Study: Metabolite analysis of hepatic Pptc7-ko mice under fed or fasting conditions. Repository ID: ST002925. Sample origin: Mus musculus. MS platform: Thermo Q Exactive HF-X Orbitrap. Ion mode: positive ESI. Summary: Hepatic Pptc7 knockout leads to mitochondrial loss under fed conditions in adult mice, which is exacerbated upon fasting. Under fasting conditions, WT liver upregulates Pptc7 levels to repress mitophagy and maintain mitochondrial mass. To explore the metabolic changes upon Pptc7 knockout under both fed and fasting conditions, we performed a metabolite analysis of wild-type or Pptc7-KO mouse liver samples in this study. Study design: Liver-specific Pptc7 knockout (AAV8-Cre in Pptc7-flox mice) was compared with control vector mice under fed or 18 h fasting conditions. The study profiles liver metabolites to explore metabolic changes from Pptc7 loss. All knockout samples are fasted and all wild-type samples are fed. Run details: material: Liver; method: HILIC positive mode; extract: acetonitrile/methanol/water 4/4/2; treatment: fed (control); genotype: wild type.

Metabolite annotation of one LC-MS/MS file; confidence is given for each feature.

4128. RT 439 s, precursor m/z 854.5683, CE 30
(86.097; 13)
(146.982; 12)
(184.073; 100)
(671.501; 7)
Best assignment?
The ion is C48H82NNaO8P+. Another ion of the same compound would help confirm this.
Assigned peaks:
86.097: C5H12N+
146.982: C2H5NaO4P+

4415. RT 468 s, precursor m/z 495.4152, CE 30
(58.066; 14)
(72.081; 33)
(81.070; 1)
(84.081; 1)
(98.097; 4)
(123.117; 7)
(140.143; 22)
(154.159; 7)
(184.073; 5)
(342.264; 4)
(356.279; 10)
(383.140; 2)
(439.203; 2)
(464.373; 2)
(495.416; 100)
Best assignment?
Ion C29H55N2O4+, likely [M+H]+ of C29H54N2O4; structure open.
Assigned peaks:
58.066: C3H8N+
72.081: C4H10N+
81.070: C6H9+
84.081: C5H10N+
98.097: C6H12N+
123.117: C9H15+
140.143: C9H18N+
154.159: C10H20N+
184.073: C9H12O4+•
342.264: C19H36NO4+ (C10H19N lost)
356.279: C20H38NO4+ (C9H17N lost)
464.373: C28H50NO4+ (CH5N lost)
495.416: C29H55N2O4+ precursor
Structure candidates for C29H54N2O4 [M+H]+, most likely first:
CN1C(C)(C)CC(OC(=O)CCCCCCCCC(=O)OC2CC(C)(C)NC(C)(C)C2)CC1(C)C (in silico), p=0.12
CC1CC(OC(=O)CCCCCCCCC(=O)OC2CC(C)(C)N(C)C(C)(C)C2)CC(C)(C)N1C, p=0.07
CC1(C)CC(COC(=O)CCCCCCCCC(=O)OC2CC(C)(C)NC(C)(C)C2)CC(C)(C)N1, p=0.04
none of these, p=0.77

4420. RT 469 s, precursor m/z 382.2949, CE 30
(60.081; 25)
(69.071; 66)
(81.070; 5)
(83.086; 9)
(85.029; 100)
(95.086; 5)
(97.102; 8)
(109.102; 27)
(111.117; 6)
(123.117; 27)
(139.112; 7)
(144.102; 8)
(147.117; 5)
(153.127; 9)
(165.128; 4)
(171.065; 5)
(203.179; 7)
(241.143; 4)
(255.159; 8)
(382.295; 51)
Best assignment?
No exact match. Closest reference: CAR 18:2 ([M+H]+ 424.3421), shifted by -42.0470 (-C3H6). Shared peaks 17, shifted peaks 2. Likely C22H39NO4, observed as [M+H]+. Most simply C3H6 fewer (shorter chain), position undetermined. Treat the relationship as a lead only.
Assigned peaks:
60.081: C3H10N+
69.071: C5H9+
81.070: C6H9+
83.086: C6H11+
85.029: C4H5O2+
95.086: C7H11+
97.102: C7H13+
109.102: C8H13+
111.117: C8H15+
123.117: C9H15+
144.102: C7H14NO2+
147.117: C11H15+
203.179: C15H23+ (C7H17NO4 lost)
382.295: C22H40NO4+ precursor

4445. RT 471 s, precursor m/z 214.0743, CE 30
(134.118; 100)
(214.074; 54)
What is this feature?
The ion is C6H16NO5S+.
Assigned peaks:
134.118: C6H16NO2+ (SO3 lost)
214.074: C6H16NO5S+ precursor

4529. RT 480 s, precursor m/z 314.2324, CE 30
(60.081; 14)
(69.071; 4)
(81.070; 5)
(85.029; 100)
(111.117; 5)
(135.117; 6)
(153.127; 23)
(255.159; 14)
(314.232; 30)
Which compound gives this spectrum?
[M+H]+ of CAR 10:1, C17H31NO4 (rule-based lipid annotation).
Assigned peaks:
60.081: C3H10N+
69.071: C5H9+
81.070: C6H9+
85.029: C4H5O2+
111.117: C8H15+
135.117: C10H15+ (C7H17NO4 lost)
153.127: C10H17O+ (C7H15NO3 lost)
255.159: C14H23O4+ (C3H9N lost)
314.232: C17H32NO4+ precursor

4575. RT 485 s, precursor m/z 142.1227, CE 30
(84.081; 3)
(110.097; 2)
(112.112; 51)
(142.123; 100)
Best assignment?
The ion is C8H16NO+.
Assigned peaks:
84.081: C5H10N+ (C3H6O lost)
110.097: C7H12N+ (CH4O lost)
112.112: C7H14N+ (CH2O lost)
142.123: C8H16NO+ precursor

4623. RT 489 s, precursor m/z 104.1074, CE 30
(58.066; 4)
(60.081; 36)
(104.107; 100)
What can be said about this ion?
The ion is C5H14NO+. Possibly formed in the source.
Assigned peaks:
58.066: C3H8N+ (C2H6O lost)
60.081: C3H10N+ (C2H4O lost)
104.107: C5H14NO+ precursor

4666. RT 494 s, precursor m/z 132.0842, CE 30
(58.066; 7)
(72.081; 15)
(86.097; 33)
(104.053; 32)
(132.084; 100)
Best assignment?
The ion is C6H14NS+.
Assigned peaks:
58.066: C3H8N+ (C3H6S lost)
72.081: C4H10N+ (C2H4S lost)
86.097: C5H12N+ (CH2S lost)
104.053: C4H10NS+ (C2H4 lost)
132.084: C6H14NS+ precursor
Structure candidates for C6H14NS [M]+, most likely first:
3-ethyl-3-methyl-1,3-thiazolidin-3-ium, CC[N+]1(C)CCSC1, p=0.22
none of these, p=0.78

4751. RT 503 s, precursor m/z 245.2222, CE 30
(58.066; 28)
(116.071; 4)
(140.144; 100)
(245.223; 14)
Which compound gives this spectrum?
Ion C13H29N2O2+, likely [M+H]+ of C13H28N2O2; structure open.
Assigned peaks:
58.066: C3H8N+ (C10H21NO2 lost)
116.071: C5H10NO2+ (C8H19N lost)
140.144: C9H18N+ (C4H11NO2 lost)
245.223: C13H29N2O2+ precursor
Structure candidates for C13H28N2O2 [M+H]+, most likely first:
CC1(C)CC(N(CCO)CCO)CC(C)(C)N1, p=0.27
CC1(C)CC(NCCOCCO)CC(C)(C)N1, p=0.07
none of these, p=0.66

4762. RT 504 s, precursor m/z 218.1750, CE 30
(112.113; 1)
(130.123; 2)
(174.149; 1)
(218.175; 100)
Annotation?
The ion is C11H24NO3+.
Assigned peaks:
112.113: C7H14N+ (C4H10O3 lost)
130.123: C7H16NO+ (C4H8O2 lost)
174.149: C9H20NO2+ (C2H4O lost)
218.175: C11H24NO3+ precursor

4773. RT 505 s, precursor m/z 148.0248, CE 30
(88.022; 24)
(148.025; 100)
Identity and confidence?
The ion is C5H10NS2+.
Assigned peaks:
88.022: C3H6NS+ (C2H4S lost)
148.025: C5H10NS2+ precursor

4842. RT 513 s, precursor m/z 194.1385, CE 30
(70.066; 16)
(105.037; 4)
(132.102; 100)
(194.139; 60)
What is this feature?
The ion is C8H20NO4+.
Assigned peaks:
70.066: C4H8N+ (C4H12O4 lost)
132.102: C6H14NO2+ (C2H6O2 lost)
194.139: C8H20NO4+ precursor
